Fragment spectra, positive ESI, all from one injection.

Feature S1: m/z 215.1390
79.049 3
109.082 3
109.098 11
122.979 3
133.058 3
137.094 20 C9H13O+ (loss of CH6N2O2)
138.090 3
141.088 4
151.112 4
153.086 3
154.094 4
154.121 76 C9H16NO+ (loss of CH3NO2)
155.121 8
156.109 3
168.070 3
172.133 100 C9H18NO2+ (loss of HNCO)
173.134 10
179.068 3
194.086 9
197.127 23 C10H17N2O2+ (loss of H2O)
198.146 3
215.136 60 precursor
Annotation?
Likely formula C10H18N2O3 ([M+H]+, ion C10H19N2O3+). Observed at 2.5 min.
Ranked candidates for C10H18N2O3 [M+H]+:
  Dethiobiotin, CC1NC(=O)NC1CCCCCC(=O)O 38%
  2-[1-[(carbamoylamino)methyl]cyclohexyl]acetic acid, NC(=O)NCC1(CC(=O)O)CCCCC1 16%
  something else 46%

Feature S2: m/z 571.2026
167.068 8 C9H11O3+
181.048 100 C9H9O4+
182.053 9
199.052 3
211.093 5
239.094 3
241.069 3
284.087 3
295.116 3
295.148 3
301.107 3
309.171 4
319.116 5 C17H19O6+
325.093 5
333.144 4
337.108 23 C13H21O10+
338.104 3
343.104 22
344.104 9
365.135 7
569.204 4
571.208 14
Annotation?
Likely formula C26H34O14 ([M+H]+, ion C26H35O14+). Likely class: Tannins. Observed at 2.5 min.
Ranked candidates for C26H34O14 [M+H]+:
  COC(=O)C1=COC(OC2OC(COC(=O)c3cc(OC)c(O)c(OC)c3)C(O)C(O)C2O)C2C1CC(O)C2C (in silico) 13%
  something else 87%

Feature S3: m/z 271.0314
108.042 7
116.024 3
149.059 2
156.010 100 C6H6NO2S+
157.013 11
158.013 2
226.178 3
271.032 48 precursor
Best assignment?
Putatively sulfamethizole (C9H10N4O2S2, [M+H]+): Cc1nnc(NS(=O)(=O)c2ccc(N)cc2)s1. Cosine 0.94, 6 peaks. Observed at 2.4 min.

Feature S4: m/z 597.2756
129.049 5
157.083 8
181.046 4
189.124 4
207.139 8
211.133 18 C12H19O3+
217.121 26 C14H17O2+
229.142 5 C12H21O4+
235.131 52 C14H19O3+
236.122 5
249.095 4 C10H17O7+
253.142 81 C14H21O4+
254.147 14
271.153 43 C14H23O5+
272.155 6
281.132 12 C22H17+
283.154 13
289.164 100 C14H25O6+
290.166 16
337.104 17
353.192 7 C19H29O6+
366.138 4
What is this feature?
Likely formula C26H44O15 ([M+H]+, ion C26H45O15+). Observed at 2.6 min.

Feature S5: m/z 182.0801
87.022 4
92.054 3
93.070 3
95.049 3
119.025 3
119.046 17
123.043 12 C7H7O2+ (loss of C2H5NO)
127.035 3
131.972 3
135.054 3
136.028 3
136.074 90 C8H10NO+ (loss of CH2O2)
137.073 4
141.958 10
147.040 6
158.976 2
159.967 12
165.020 3
165.053 93 C9H9O3+ (loss of NH3)
166.053 4
166.087 2
182.079 100 precursor
Identity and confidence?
Neutral formula C9H11NO3 ([M+H]+); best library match Tyrosine, SMILES c1cc(CC(N)C(=O)O)ccc1O. Class: Organic acids and derivatives / Carboxylic acids and derivatives. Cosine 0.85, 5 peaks. Observed at 0.4 min.

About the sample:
Species: Homo sapiens
Instrument: maXis
Material: skin
Clinical group: healthy
Dataset: DrugMetabolism
MassIVE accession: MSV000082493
